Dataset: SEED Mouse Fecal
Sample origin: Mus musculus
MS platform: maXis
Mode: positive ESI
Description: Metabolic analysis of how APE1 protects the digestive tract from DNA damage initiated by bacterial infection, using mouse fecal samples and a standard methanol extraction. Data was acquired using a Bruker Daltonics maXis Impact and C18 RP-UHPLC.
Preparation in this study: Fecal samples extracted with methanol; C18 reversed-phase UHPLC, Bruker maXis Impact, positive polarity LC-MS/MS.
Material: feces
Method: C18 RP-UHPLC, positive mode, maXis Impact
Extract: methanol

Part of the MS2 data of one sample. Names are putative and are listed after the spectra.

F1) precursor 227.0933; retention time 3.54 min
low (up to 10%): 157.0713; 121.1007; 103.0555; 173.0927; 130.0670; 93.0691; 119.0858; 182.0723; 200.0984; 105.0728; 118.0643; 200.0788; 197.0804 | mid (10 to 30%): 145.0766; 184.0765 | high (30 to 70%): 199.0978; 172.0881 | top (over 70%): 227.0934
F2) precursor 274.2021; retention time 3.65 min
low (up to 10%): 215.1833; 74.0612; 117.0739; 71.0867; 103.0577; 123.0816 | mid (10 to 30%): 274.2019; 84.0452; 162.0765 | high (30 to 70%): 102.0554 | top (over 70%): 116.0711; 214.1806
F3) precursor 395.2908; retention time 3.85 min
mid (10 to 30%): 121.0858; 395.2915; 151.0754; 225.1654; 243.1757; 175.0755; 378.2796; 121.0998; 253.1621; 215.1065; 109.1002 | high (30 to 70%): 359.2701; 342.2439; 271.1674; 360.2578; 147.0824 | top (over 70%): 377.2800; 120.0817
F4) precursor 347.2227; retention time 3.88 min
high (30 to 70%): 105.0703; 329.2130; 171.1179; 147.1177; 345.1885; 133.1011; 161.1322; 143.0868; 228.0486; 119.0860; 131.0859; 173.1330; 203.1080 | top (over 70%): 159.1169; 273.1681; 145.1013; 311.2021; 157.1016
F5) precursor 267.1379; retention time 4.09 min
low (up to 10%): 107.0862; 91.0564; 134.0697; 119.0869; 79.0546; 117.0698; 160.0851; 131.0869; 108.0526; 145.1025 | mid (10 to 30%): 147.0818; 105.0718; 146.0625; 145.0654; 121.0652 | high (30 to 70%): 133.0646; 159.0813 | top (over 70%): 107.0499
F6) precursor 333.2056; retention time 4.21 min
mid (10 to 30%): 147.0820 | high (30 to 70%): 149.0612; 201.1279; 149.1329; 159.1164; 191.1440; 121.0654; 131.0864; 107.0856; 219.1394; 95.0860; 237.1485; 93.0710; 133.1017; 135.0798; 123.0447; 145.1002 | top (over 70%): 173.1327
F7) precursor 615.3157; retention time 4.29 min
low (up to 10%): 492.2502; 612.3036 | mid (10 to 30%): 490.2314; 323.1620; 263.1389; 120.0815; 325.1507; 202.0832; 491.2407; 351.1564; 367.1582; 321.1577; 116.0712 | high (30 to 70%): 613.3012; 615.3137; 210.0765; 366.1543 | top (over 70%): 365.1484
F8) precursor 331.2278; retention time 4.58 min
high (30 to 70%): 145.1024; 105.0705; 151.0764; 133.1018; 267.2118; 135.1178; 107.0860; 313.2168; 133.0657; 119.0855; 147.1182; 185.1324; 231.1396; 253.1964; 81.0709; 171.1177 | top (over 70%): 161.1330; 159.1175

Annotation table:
F1 (227.0933): Ion C12H11N4O+, likely [M+H]+ of C12H10N4O; structure open. Estimated probability 0.93.
Peaks:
  227.0934 = C12H11N4O+ precursor
  199.0978 = C11H11N4+ (CO lost)
  182.0723 = C11H8N3+ (CH3NO lost)
  172.0881 = C10H10N3+ (C2HNO lost)
  145.0766 = C9H9N2+ (C3H2N2O lost)
  103.0555 = C8H7+
F2 (274.2021): Ion C14H28NO4+, likely [M+H]+ of C14H27NO4; structure open. Class: Carboxylic acids and derivatives.
Possible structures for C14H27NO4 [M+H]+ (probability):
  3-[2-carboxyethyl(octyl)amino]propanoic acid, CCCCCCCCN(CCC(=O)O)CCC(=O)O: 36%
  3-[2-carboxyethyl(2-ethylhexyl)amino]propanoic acid, CCCCC(CC)CN(CCC(=O)O)CCC(=O)O: 18%
  not listed: 46%
Peaks:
  274.2019 = C14H28NO4+ precursor
  214.1806 = C12H24NO2+ (C2H4O2 lost)
  162.0765 = C6H12NO4+
  116.0711 = C5H10NO2+
  102.0554 = C4H8NO2+
  84.0452 = C4H6NO+
  74.0612 = C3H8NO+
F3 (395.2908): Ion C22H39N2O4+, likely [M+H]+ of C22H38N2O4; structure open.
Possible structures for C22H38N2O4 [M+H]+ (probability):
  CCCCCC(O)C=CC1C(O)CC(=O)C1CC=CCC(=O)NCCCCN (in silico): 10%
  not listed: 90%
Peaks:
  395.2915 = C22H39N2O4+ precursor
  377.2800 = C22H37N2O3+ (H2O lost)
  359.2701 = C22H35N2O2+ (2 H2O lost)
  342.2439 = C22H32NO2+ (2 H2O + NH3 lost)
  271.1674 = C13H23N2O4+
  215.1065 = C14H15O2+
  175.0755 = C11H11O2+
  151.0754 = C9H11O2+
  147.0824 = C10H11O+
  120.0817 = C8H10N+
  109.1002 = C8H13+
F4 (347.2227): Composition C21H31O4+; not identified further. Class: Steroids and steroid derivatives.
Possible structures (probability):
  CC12CCC(O)CC1=CCC1C2CCC2(C)C1CC1OC12C(=O)CO as [M+H]+: 30%
  11beta,17alpha,21-Trihydroxypregnenolone, CC12CCC(O)CC1=CCC1C2C(O)CC2(C)C1CCC2(O)C(=O)CO as [M+H-H2O]+: 5%
  CC1OC(=O)C23CCC4C(CC=C5CC(O)CCC54C)C2(O)CCC13 as [M+H]+: 4%
  not listed: 61%
Peaks:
  329.2130 = C21H29O3+ (H2O lost)
  311.2021 = C21H27O2+ (2 H2O lost)
  203.1080 = C13H15O2+
  173.1330 = C13H17+
  171.1179 = C13H15+
  161.1322 = C12H17+
  159.1169 = C12H15+
  157.1016 = C12H13+
  147.1177 = C11H15+
  145.1013 = C11H13+
  143.0868 = C11H11+
  133.1011 = C10H13+
  131.0859 = C10H11+
  119.0860 = C9H11+
  105.0703 = C8H9+
F5 (267.1379): Composition C18H19O2+; not identified further. Estimated probability 0.96.
Peaks:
  159.0813 = C11H11O+
  147.0818 = C10H11O+
  145.1025 = C11H13+
  145.0654 = C10H9O+
  133.0646 = C9H9O+
  131.0869 = C10H11+
  121.0652 = C8H9O+
  119.0869 = C9H11+
  117.0698 = C9H9+
  107.0862 = C8H11+
  107.0499 = C7H7O+
  79.0546 = C6H7+
F6 (333.2056): Ion C20H29O4+, likely [M+H]+ of C20H28O4; structure open.
Peaks:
  237.1485 = C14H21O3+ (C6H8O lost)
  219.1394 = C14H19O2+
  201.1279 = C14H17O+
  191.1440 = C13H19O+
  173.1327 = C13H17+
  159.1164 = C12H15+
  149.1329 = C11H17+
  149.0612 = C9H9O2+
  147.0820 = C10H11O+
  145.1002 = C11H13+
  135.0798 = C9H11O+
  133.1017 = C10H13+
  131.0864 = C10H11+
  121.0654 = C8H9O+
  107.0856 = C8H11+
  95.0860 = C7H11+
  93.0710 = C7H9+
F7 (615.3157): Ion C33H44N4NaO6+, likely [M+Na]+ of C33H44N4O6; structure open. Class: Tetrapyrroles and derivatives. Estimated probability 0.91.
Possible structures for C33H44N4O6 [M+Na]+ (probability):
  Urobilinogen, CCC1=C(C)C(Cc2[nH]c(Cc3[nH]c(CC4NC(=O)C(C)=C4CC)c(C)c3CCC(=O)O)c(CCC(=O)O)c2C)NC1=O: 50%
  CCC1=C(C)C(Cc2[nH]c(Cc3[nH]c(CC4NC(=O)C(CC)=C4C)c(C)c3CCC(=O)O)c(CCC(=O)O)c2C)NC1=O: 7%
  not listed: 43%
Peaks:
  615.3137 = C33H44N4NaO6+ precursor
  210.0765 = C10H12NO4+
  120.0815 = C8H10N+
  116.0712 = C5H10NO2+
F8 (331.2278): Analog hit: 12,15-dihydroxy-7-methyl-8-oxabicyclo[11.3.0]hexadeca-2,10-dien-9-one | CC1CCCC=CC2CC(O)CC2C(O)C=CC(=O)O1 | [M+H-H2O]+ | delta +68.0626 | +C5H8. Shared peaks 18, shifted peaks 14. Ion formula C21H31O3+. The scaffold is a hypothesis.
Peaks:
  313.2168 = C21H29O2+ (H2O lost)
  267.2118 = C20H27+ (CH2O2 + H2O lost)
  253.1964 = C19H25+ (C2H6O3 lost)
  231.1396 = C15H19O2+
  185.1324 = C14H17+
  171.1177 = C13H15+
  161.1330 = C12H17+
  159.1175 = C12H15+
  151.0764 = C9H11O2+
  147.1182 = C11H15+
  145.1024 = C11H13+
  135.1178 = C10H15+
  133.1018 = C10H13+
  133.0657 = C9H9O+
  119.0855 = C9H11+
  107.0860 = C8H11+
  105.0705 = C8H9+
  81.0709 = C6H9+
